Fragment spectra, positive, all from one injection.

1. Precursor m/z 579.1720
69.0344, 7% "C4H5O+"; 85.0293, 6% "C4H5O2+"; 97.0292, 5% "C5H5O2+"; 297.0760, 46% "C17H13O5+"; 298.0846, 5%; 309.0758, 13% "C18H13O5+"; 311.0924, 4%; 323.0932, 4%
327.0867, 100% "C18H15O6+"; 337.1082, 10%; 351.0867, 27% "C20H15O6+"; 365.1035, 5%; 381.0970, 16% "C21H17O7+ (C6H14O7 lost)"; 393.0974, 12%; 411.1084, 22% "C22H19O8+ (C5H12O6 lost)"; 429.1182, 27% "C22H21O9+ (C5H10O5 lost)"
447.1291, 84% "C22H23O10+ (C5H8O4 lost)"; 579.1707, 47% "precursor"
Call: C27H31O14+; most likely C27H30O14 as [M+H]+. No structure assigned. RT = 6.8 min

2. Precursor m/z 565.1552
69.0343, 6% "C4H5O+"; 85.0291, 4%; 97.0288, 5% "C5H5O2+"; 115.0391, 4% "C5H7O3+"; 271.0596, 6% "C15H11O5+"; 283.0599, 31% "C16H11O5+"; 284.0674, 5%; 295.0599, 10% "C17H11O5+"
313.0702, 100% "C17H13O6+"; 323.0917, 11% "C19H15O5+"; 337.0707, 22% "C19H13O6+"; 351.0864, 7% "C20H15O6+"; 367.0816, 17% "C20H15O7+ (C6H14O7 lost)"; 379.0806, 8%; 397.0904, 25%; 415.1006, 30%
433.1129, 68% "C21H21O10+ (C5H8O4 lost)"; 565.1550, 35% "precursor"
Call: C26H29O14+; most likely C26H28O14 as [M+H]+. No structure assigned. RT = 4.0 min.
Structure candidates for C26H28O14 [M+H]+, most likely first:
18% O=c1cc(-c2ccc(O)cc2)oc2c(C3OC(CO)C(O)C(O)C3OC3OCC(O)C(O)C3O)c(O)cc(O)c12
13% Isovitexin 2''-O-arabinoside, O=c1cc(-c2ccc(O)cc2)oc2cc(O)c(C3OC(CO)C(O)C(O)C3OC3OCC(O)C(O)C3O)c(O)c12
69% something else

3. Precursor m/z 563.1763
73.0291, 3%; 281.0807, 22% "C17H13O4+"; 282.0882, 6%; 293.0808, 4% "C18H13O4+"; 295.0962, 3%; 309.0754, 3%; 311.0915, 81% "C18H15O5+"; 321.0775, 3%
321.1121, 11% "C20H17O4+"; 335.0912, 19% "C20H15O5+"; 341.1030, 3%; 349.1082, 6%; 365.1017, 16% "C21H17O6+ (C6H14O7 lost)"; 377.1017, 8%; 395.1126, 26% "C22H19O7+ (C5H12O6 lost)"; 413.1234, 32% "C22H21O8+ (C5H10O5 lost)"
431.1337, 47% "C22H23O9+ (C5H8O4 lost)"; 563.1759, 100% "precursor"
Call: C27H31O13+; most likely C27H30O13 as [M+H]+. No structure assigned. RT = 5.9 min

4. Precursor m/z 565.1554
69.0344, 7% "C4H5O+"; 85.0290, 5% "C4H5O2+"; 97.0291, 3%; 115.0388, 3%; 271.0606, 5% "C15H11O5+"; 283.0598, 33% "C16H11O5+"; 284.0673, 6%; 295.0601, 9% "C17H11O5+"
313.0702, 91% "C17H13O6+"; 323.0909, 7% "C19H15O5+"; 337.0700, 23% "C19H13O6+"; 351.0856, 6% "C20H15O6+"; 367.0807, 15% "C20H15O7+ (C6H14O7 lost)"; 379.0817, 9%; 397.0913, 17% "C21H17O8+ (C5H12O6 lost)"; 415.1018, 30% "C21H19O9+ (C5H10O5 lost)"
433.1125, 100% "C21H21O10+ (C5H8O4 lost)"; 565.1545, 56% "precursor"
Call: C26H29O14+; most likely C26H28O14 as [M+H]+. No structure assigned. RT = 4.1 min.
Structure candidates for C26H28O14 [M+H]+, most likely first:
18% O=c1cc(-c2ccc(O)cc2)oc2c(C3OC(CO)C(O)C(O)C3OC3OCC(O)C(O)C3O)c(O)cc(O)c12
13% Isovitexin 2''-O-arabinoside, O=c1cc(-c2ccc(O)cc2)oc2cc(O)c(C3OC(CO)C(O)C(O)C3OC3OCC(O)C(O)C3O)c(O)c12
69% something else

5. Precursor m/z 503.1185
213.8317, 6%; 232.1752, 6%; 267.0657, 30% "C16H11O4+"; 268.0732, 13% "C16H12O4+•"; 279.0655, 23% "C17H11O4+"; 292.0735, 8%; 297.0751, 100% "C17H13O5+"; 307.0988, 12%
321.0755, 19% "C19H13O5+ (C5H10O7 lost)"; 335.0911, 13% "C20H15O5+ (C4H8O7 lost)"; 363.0856, 12% "C21H15O6+ (C3H8O6 lost)"; 402.9571, 8%; 417.1230, 5%; 423.1054, 11%; 460.7161, 5%; 467.1031, 5%
468.5343, 6%; 503.1174, 88% "precursor"
Call: C24H23O12+; most likely C24H22O12 as [M+H]+. No structure assigned. RT = 4.3 min.
Structure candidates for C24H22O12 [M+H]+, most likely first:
53% O=C(O)CC(=O)OCC1OC(c2c(O)ccc3c(=O)c(-c4ccc(O)cc4)coc23)C(O)C(O)C1O
47% something else

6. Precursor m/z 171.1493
72.0451, 40% "C3H6NO+ (C6H13N lost)"; 83.0862, 15% "C6H11+ (C3H8N2O lost)"; 88.9532, 40%; 89.0715, 58% "C3H9N2O+ (C6H10 lost)"; 171.1492, 100% "precursor"
Call: C9H19N2O+; most likely C9H18N2O as [M+H]+. No structure assigned. RT = 8.1 min.
Structure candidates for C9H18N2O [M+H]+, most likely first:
13% 3-Cyclohexyl-1,1-dimethylurea, CN(C)C(=O)NC1CCCCC1
4% 3-(cyclohexylamino)propanamide, NC(=O)CCNC1CCCCC1
3% 1-amino-3-(cyclohexylamino)propan-2-one, NCC(=O)CNC1CCCCC1 (in silico)
80% something else

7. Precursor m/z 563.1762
281.0803, 36% "C17H13O4+"; 282.0872, 11%; 293.0798, 6%; 295.0958, 5% "C18H15O4+"; 311.0909, 100% "C18H15O5+"; 321.0782, 4%; 321.1118, 15% "C20H17O4+"; 323.0929, 4%
335.0913, 25% "C20H15O5+"; 341.1006, 4%; 349.1088, 5%; 365.1010, 19% "C21H17O6+ (C6H14O7 lost)"; 377.1019, 15%; 395.1120, 28% "C22H19O7+ (C5H12O6 lost)"; 413.1224, 38% "C22H21O8+ (C5H10O5 lost)"; 431.0740, 5%
431.1332, 80% "C22H23O9+ (C5H8O4 lost)"; 563.1748, 100% "precursor"
Call: C27H31O13+; most likely C27H30O13 as [M+H]+. No structure assigned. RT = 6.0 min

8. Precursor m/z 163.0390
95.0492, 6%; 123.9978, 3%; 133.0283, 16% "C8H5O2+ (CH2O lost)"; 135.0441, 13% "C8H7O2+ (CO lost)"; 163.0388, 100% "precursor"
Call: C9H7O3+; most likely C9H6O3 as [M+H]+. No structure assigned. RT = 5.8 min.
Structure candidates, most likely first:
43% 4-Methylphthalic anhydride, Cc1ccc2c(c1)C(=O)OC2=O as [M+H]+
7% 3-hydroxy-4-methoxy-3H-2-benzofuran-1-one, COc1cccc2c1C(O)OC2=O as [M+H-H2O]+
50% something else

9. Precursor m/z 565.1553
69.0342, 5% "C4H5O+"; 85.0292, 6% "C4H5O2+"; 87.0447, 4% "C4H7O2+"; 115.0389, 4% "C5H7O3+"; 271.0587, 4%; 283.0594, 31% "C16H11O5+"; 295.0603, 13% "C17H11O5+"; 313.0703, 100% "C17H13O6+"
323.0923, 8% "C19H15O5+"; 337.0696, 26%; 351.0864, 8% "C20H15O6+"; 367.0802, 21% "C20H15O7+ (C6H14O7 lost)"; 379.0807, 10%; 397.0899, 22%; 415.1009, 35%; 433.1123, 91% "C21H21O10+ (C5H8O4 lost)"
520.5131, 3%; 565.1538, 46% "precursor"
Call: C26H29O14+; most likely C26H28O14 as [M+H]+. No structure assigned. RT = 4.1 min.
Structure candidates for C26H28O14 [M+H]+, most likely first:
18% O=c1cc(-c2ccc(O)cc2)oc2c(C3OC(CO)C(O)C(O)C3OC3OCC(O)C(O)C3O)c(O)cc(O)c12
13% Isovitexin 2''-O-arabinoside, O=c1cc(-c2ccc(O)cc2)oc2cc(O)c(C3OC(CO)C(O)C(O)C3OC3OCC(O)C(O)C3O)c(O)c12
69% something else

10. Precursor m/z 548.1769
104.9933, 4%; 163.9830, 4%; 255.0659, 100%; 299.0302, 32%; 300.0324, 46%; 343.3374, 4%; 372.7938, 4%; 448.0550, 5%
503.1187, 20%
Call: Not annotated. RT = 6.0 min

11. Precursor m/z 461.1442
69.0343, 3%; 85.0290, 8% "C4H5O2+"; 97.0290, 4%; 107.0495, 100% "C7H7O+"; 193.0493, 5% "C10H9O4+"; 205.0499, 6% "C11H9O4+"; 239.0697, 10% "C15H11O3+"; 253.0858, 15% "C16H13O3+"
281.0808, 12% "C17H13O4+ (C6H12O6 lost)"; 299.0909, 47% "C17H15O5+ (C6H10O5 lost)"
Call: Composition C23H25O10+; not identified further. RT = 4.5 min

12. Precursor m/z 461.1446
85.0292, 6% "C4H5O2+"; 107.0494, 100% "C7H7O+"; 121.8374, 4%; 127.8573, 4%; 193.0499, 7% "C10H9O4+"; 205.0491, 5% "C11H9O4+"; 206.2476, 4%; 239.0720, 6%
253.0861, 11% "C16H13O3+"; 281.0804, 8% "C17H13O4+ (C6H12O6 lost)"; 299.0913, 49% "C17H15O5+ (C6H10O5 lost)"
Call: Composition C23H25O10+; not identified further. RT = 5.4 min

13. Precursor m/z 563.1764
73.0293, 4%; 85.8944, 3%; 158.9010, 3%; 281.0802, 32% "C17H13O4+"; 282.0876, 5%; 293.0814, 6% "C18H13O4+"; 295.0956, 6% "C18H15O4+"; 311.0910, 100% "C18H15O5+"
321.1127, 12% "C20H17O4+"; 335.0912, 24% "C20H15O5+"; 341.1013, 7% "C19H17O6+"; 349.1050, 6%; 365.1021, 22% "C21H17O6+ (C6H14O7 lost)"; 377.1026, 14%; 395.1126, 33% "C22H19O7+ (C5H12O6 lost)"; 413.1229, 42% "C22H21O8+ (C5H10O5 lost)"
431.1334, 57% "C22H23O9+ (C5H8O4 lost)"; 563.1754, 97% "precursor"
Call: C27H31O13+; most likely C27H30O13 as [M+H]+. No structure assigned. RT = 5.9 min

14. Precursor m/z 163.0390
57.0709, 5%; 79.0547, 4% "C6H7+ (C3O3 lost)"; 89.0606, 3%; 133.0285, 13% "C8H5O2+ (CH2O lost)"; 135.0441, 12% "C8H7O2+ (CO lost)"; 163.0388, 100% "precursor"
Call: C9H7O3+; most likely C9H6O3 as [M+H]+. No structure assigned. RT = 4.3 min.
Structure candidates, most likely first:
43% 4-Methylphthalic anhydride, Cc1ccc2c(c1)C(=O)OC2=O as [M+H]+
12% 3-methyl-1-benzofuran-2,6-dione, CC1=C2C=CC(=O)C=C2OC1=O as [M+H]+
5% 3-hydroxy-4-methoxy-3H-2-benzofuran-1-one, COc1cccc2c1C(O)OC2=O as [M+H-H2O]+
40% something else

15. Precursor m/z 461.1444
69.0341, 5% "C4H5O+"; 85.0290, 10% "C4H5O2+"; 97.0286, 4% "C5H5O2+"; 107.0495, 100% "C7H7O+"; 161.0597, 6% "C10H9O2+"; 193.0494, 4% "C10H9O4+"; 205.0489, 5% "C11H9O4+"; 253.0853, 10% "C16H13O3+"
281.0808, 6% "C17H13O4+ (C6H12O6 lost)"; 299.0913, 42% "C17H15O5+ (C6H10O5 lost)"
Call: C23H25O10+; most likely C23H24O10 as [M+H]+. No structure assigned. RT = 5.2 min.
Structure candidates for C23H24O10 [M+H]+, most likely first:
5% O=C1C=C(c2ccc(O)cc2OC2OC(CO)C(O)C(O)C2O)C(Cc2ccc(O)cc2)O1
5% O=c1cc(CCc2ccc(O)cc2)oc2c(OC3OC(CO)C(O)C(O)C3O)ccc(O)c12 (in silico)
3% O=c1cc(CCc2ccc(O)cc2)oc2cc(OC3OC(CO)C(O)C(O)C3O)cc(O)c12
87% something else

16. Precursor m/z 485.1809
69.0707, 10% "C5H9+"; 239.0709, 4% "C15H11O3+"; 255.0646, 36% "C15H11O4+"; 267.0649, 50% "C16H11O4+"; 323.1275, 100% "C20H19O4+ (C6H10O5 lost)"; 323.1655, 5%; 485.1806, 7% "precursor"
Call: C26H29O9+; most likely C26H28O9 as [M+H]+. No structure assigned. Class: Isoflavonoids. RT = 7.7 min.
Structure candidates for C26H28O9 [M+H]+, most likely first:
15% CC(C)=CCc1cc(-c2coc3cc(OC4OC(CO)C(O)C(O)C4O)ccc3c2=O)ccc1O (in silico)
85% something else

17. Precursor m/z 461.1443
63.0887, 3%; 69.0342, 5% "C4H5O+"; 85.0289, 7% "C4H5O2+"; 87.9897, 4%; 97.0280, 3%; 101.0253, 3%; 107.0495, 100% "C7H7O+"; 108.9315, 3%
239.0705, 8% "C15H11O3+"; 253.0850, 18% "C16H13O3+"; 281.0814, 11% "C17H13O4+ (C6H12O6 lost)"; 299.0913, 47% "C17H15O5+ (C6H10O5 lost)"; 402.8924, 4%; 402.9385, 5%
Call: Composition C23H25O10+; not identified further. RT = 5.3 min

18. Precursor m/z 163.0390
89.0603, 5%; 95.0495, 7%; 133.0285, 14% "C8H5O2+ (CH2O lost)"; 135.0442, 13% "C8H7O2+ (CO lost)"; 163.0387, 100% "precursor"
Call: C9H7O3+; most likely C9H6O3 as [M+H]+. No structure assigned. RT = 8.8 min.
Structure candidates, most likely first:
43% 4-Methylphthalic anhydride, Cc1ccc2c(c1)C(=O)OC2=O as [M+H]+
6% 3-hydroxy-4-methoxy-3H-2-benzofuran-1-one, COc1cccc2c1C(O)OC2=O as [M+H-H2O]+
5% 3-hydroxy-7-methoxy-3H-2-benzofuran-1-one, COc1cccc2c1C(=O)OC2O as [M+H-H2O]+
46% something else

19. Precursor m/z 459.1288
102.0213, 5%; 129.0234, 4%; 161.0488, 4%; 267.0648, 32% "C16H11O4+ (C7H12O6 lost)"; 268.0738, 12% "C16H12O4+•"; 279.0659, 12% "C17H11O4+ (C6H12O6 lost)"; 281.0817, 5% "C17H13O4+ (C6H10O6 lost)"; 297.0750, 79% "C17H13O5+ (C6H10O5 lost)"
307.0957, 11% "C19H15O4+ (C4H8O6 lost)"; 321.0770, 18%; 335.0902, 5%; 346.7234, 4%; 363.0862, 16% "C21H15O6+ (C2H8O4 lost)"; 381.0999, 5%; 423.1061, 18%; 441.1198, 19%
459.1274, 100% "precursor"
Call: C23H23O10+; most likely C23H22O10 as [M+H]+. No structure assigned. RT = 5.8 min

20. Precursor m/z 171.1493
72.0452, 45% "C3H6NO+ (C6H13N lost)"; 83.0862, 14% "C6H11+ (C3H8N2O lost)"; 88.9532, 28%; 89.0715, 61% "C3H9N2O+ (C6H10 lost)"; 161.9094, 6%; 171.1492, 100% "precursor"
Call: C9H19N2O+; most likely C9H18N2O as [M+H]+. No structure assigned. RT = 9.5 min.
Structure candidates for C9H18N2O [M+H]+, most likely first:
13% 3-Cyclohexyl-1,1-dimethylurea, CN(C)C(=O)NC1CCCCC1
4% 3-(cyclohexylamino)propanamide, NC(=O)CCNC1CCCCC1
83% something else

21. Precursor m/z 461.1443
147.1841, 4%; 196.2386, 3%; 196.8564, 4%; 228.0914, 4%; 266.0574, 4%; 283.0625, 6%; 284.0656, 4%; 299.0911, 100% "C17H15O5+ (C6H10O5 lost)"
311.0918, 9% "C18H15O5+ (C5H10O5 lost)"; 341.1019, 15% "C19H17O6+ (C4H8O4 lost)"; 407.1121, 4% "C23H19O7+ (3 H2O lost)"; 425.1248, 4%; 461.1449, 23% "precursor"
Call: Composition C23H25O10+; not identified further. RT = 6.2 min.
Structure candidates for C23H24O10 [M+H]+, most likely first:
8% 6,4'-Dimethoxyisoflavone-7-glucoside, COc1ccc(-c2coc3cc(OC4OC(CO)C(O)C(O)C4O)c(OC)cc3c2=O)cc1
6% COc1ccc(-c2cc(=O)c3cc(OC)c(OC4OC(CO)C(O)C(O)C4O)cc3o2)cc1
6% COc1ccc(-c2coc3c(OC)cc(OC4OC(CO)C(O)C(O)C4O)cc3c2=O)cc1
3% Andrographidine C, COc1cc(OC2OC(CO)C(O)C(O)C2O)c2c(=O)cc(-c3ccccc3)oc2c1OC
77% something else

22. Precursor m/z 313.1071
107.0495, 100% "C7H7O+"; 145.0651, 6% "C10H9O+ (C8H8O4 lost)"; 175.0762, 4%; 207.0648, 5% "C11H11O4+ (C7H6O lost)"; 219.0645, 3%; 252.0779, 4%; 253.0856, 16% "C16H13O3+ (C2H4O2 lost)"; 267.1020, 22% "C17H15O3+ (CH2O2 lost)"
295.0957, 15% "C18H15O4+ (H2O lost)"; 313.1062, 15% "precursor"
Call: Composition C18H17O5+; not identified further. RT = 6.7 min

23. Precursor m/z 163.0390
89.0606, 3%; 95.0494, 4%; 133.0286, 14% "C8H5O2+ (CH2O lost)"; 135.0440, 11% "C8H7O2+ (CO lost)"; 163.0389, 100% "precursor"
Call: C9H7O3+; most likely C9H6O3 as [M+H]+. No structure assigned. RT = 5.0 min.
Structure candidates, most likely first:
49% 4-Methylphthalic anhydride, Cc1ccc2c(c1)C(=O)OC2=O as [M+H]+
10% 3-hydroxy-4-methoxy-3H-2-benzofuran-1-one, COc1cccc2c1C(O)OC2=O as [M+H-H2O]+
41% something else

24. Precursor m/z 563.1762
281.0804, 29% "C17H13O4+"; 282.0887, 8% "C17H14O4+•"; 293.0798, 4%; 295.0967, 4% "C18H15O4+"; 311.0907, 72% "C18H15O5+"; 321.1122, 10% "C20H17O4+"; 335.0910, 17% "C20H15O5+"; 341.1017, 4% "C19H17O6+"
349.1055, 5%; 365.1018, 16% "C21H17O6+ (C6H14O7 lost)"; 377.1014, 8%; 395.1119, 20% "C22H19O7+ (C5H12O6 lost)"; 413.1224, 27% "C22H21O8+ (C5H10O5 lost)"; 431.0750, 3% "C24H15O8+ (C3H16O5 lost)"; 431.1335, 62% "C22H23O9+ (C5H8O4 lost)"; 563.1752, 100% "precursor"
Call: C27H31O13+; most likely C27H30O13 as [M+H]+. No structure assigned. RT = 6.1 min

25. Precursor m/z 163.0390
50.0363, 2%; 95.0499, 3%; 133.0283, 12% "C8H5O2+ (CH2O lost)"; 135.0443, 12% "C8H7O2+ (CO lost)"; 163.0389, 100% "precursor"
Call: C9H7O3+; most likely C9H6O3 as [M+H]+. No structure assigned. RT = 4.4 min.
Structure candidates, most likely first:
43% 4-Methylphthalic anhydride, Cc1ccc2c(c1)C(=O)OC2=O as [M+H]+
7% 3-hydroxy-4-methoxy-3H-2-benzofuran-1-one, COc1cccc2c1C(O)OC2=O as [M+H-H2O]+
50% something else

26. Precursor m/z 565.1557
69.0343, 6% "C4H5O+"; 85.0290, 6% "C4H5O2+"; 87.0446, 4%; 97.0290, 4%; 271.0596, 5% "C15H11O5+"; 283.0598, 30% "C16H11O5+"; 295.0593, 11% "C17H11O5+"; 297.0747, 4%
313.0704, 96% "C17H13O6+"; 323.0916, 7% "C19H15O5+"; 337.0703, 25% "C19H13O6+"; 351.0878, 5%; 367.0807, 17% "C20H15O7+ (C6H14O7 lost)"; 379.0812, 11%; 397.0911, 23% "C21H17O8+ (C5H12O6 lost)"; 415.1019, 34% "C21H19O9+ (C5H10O5 lost)"
433.1128, 100% "C21H21O10+ (C5H8O4 lost)"; 565.1551, 58% "precursor"
Call: C26H29O14+; most likely C26H28O14 as [M+H]+. No structure assigned. RT = 4.1 min.
Structure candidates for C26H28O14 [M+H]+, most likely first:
18% O=c1cc(-c2ccc(O)cc2)oc2c(C3OC(CO)C(O)C(O)C3OC3OCC(O)C(O)C3O)c(O)cc(O)c12
13% Isovitexin 2''-O-arabinoside, O=c1cc(-c2ccc(O)cc2)oc2cc(O)c(C3OC(CO)C(O)C(O)C3OC3OCC(O)C(O)C3O)c(O)c12
69% something else

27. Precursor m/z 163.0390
79.0549, 3% "C6H7+ (C3O3 lost)"; 117.8958, 4%; 133.0284, 15% "C8H5O2+ (CH2O lost)"; 135.0438, 10% "C8H7O2+ (CO lost)"; 151.8053, 4%; 163.0388, 100% "precursor"
Call: C9H7O3+; most likely C9H6O3 as [M+H]+. No structure assigned. RT = 10.4 min.
Structure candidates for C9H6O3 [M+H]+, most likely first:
49% 4-Methylphthalic anhydride, Cc1ccc2c(c1)C(=O)OC2=O
18% 2-methyl-1-benzofuran-4,5-dione, Cc1cc2c(o1)C=CC(=O)C2=O
10% 1a,7b-dihydrooxireno[2,3-c]isochromen-3-one, O=C1OC2OC2c2ccccc21
23% something else

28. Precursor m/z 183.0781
56.9431, 5%; 72.9379, 9%; 90.9478, 3%; 97.9692, 5%; 98.9846, 100% "H4O4P+ (C6H12 lost)"; 113.9640, 46%; 127.0157, 38% "C2H8O4P+ (C4H8 lost)"; 131.9742, 19%
141.9587, 9%; 155.0464, 14% "C4H12O4P+ (C2H4 lost)"; 159.9693, 14%; 183.0781, 3% "precursor"
Call: [M+H]+ of C6H15O4P: Triethyl phosphate, CCOP(=O)(OCC)OCC. Class: Organic phosphoric acids and derivatives. RT = 6.1 min.
Structure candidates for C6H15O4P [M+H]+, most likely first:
97% Triethyl phosphate, CCOP(=O)(OCC)OCC
3% something else

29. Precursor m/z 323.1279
69.0707, 26% "C5H9+"; 137.0235, 3% "C7H5O3+ (C13H14O lost)"; 239.0700, 10% "C15H11O3+ (C5H8O lost)"; 255.0649, 63% "C15H11O4+ (C5H8 lost)"; 267.0650, 82% "C16H11O4+ (C4H8 lost)"; 323.1276, 100% "precursor"
Call: [M+H]+ of neobavaisoflavone (C20H18O4); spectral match. CC(C)=CCc1cc(-c2coc3cc(O)ccc3c2=O)ccc1O. RT = 9.1 min

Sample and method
Species: Pueraria montana var. lobata
Mass spectrometer: orbitrap Q-Exactive focus
Study design: An aqueous decoction extract of Pueraria lobata root, rich in isoflavones, was applied to ex vivo porcine jejunum in Ussing chambers to study absorption and intestinal biotransformation. The initial stock solution was compared with the donor compartment after 100 min of membrane exposure by LC-MS.
Material: root aqueous extract
Data set: 2107 absorption Pueraria montana lobata
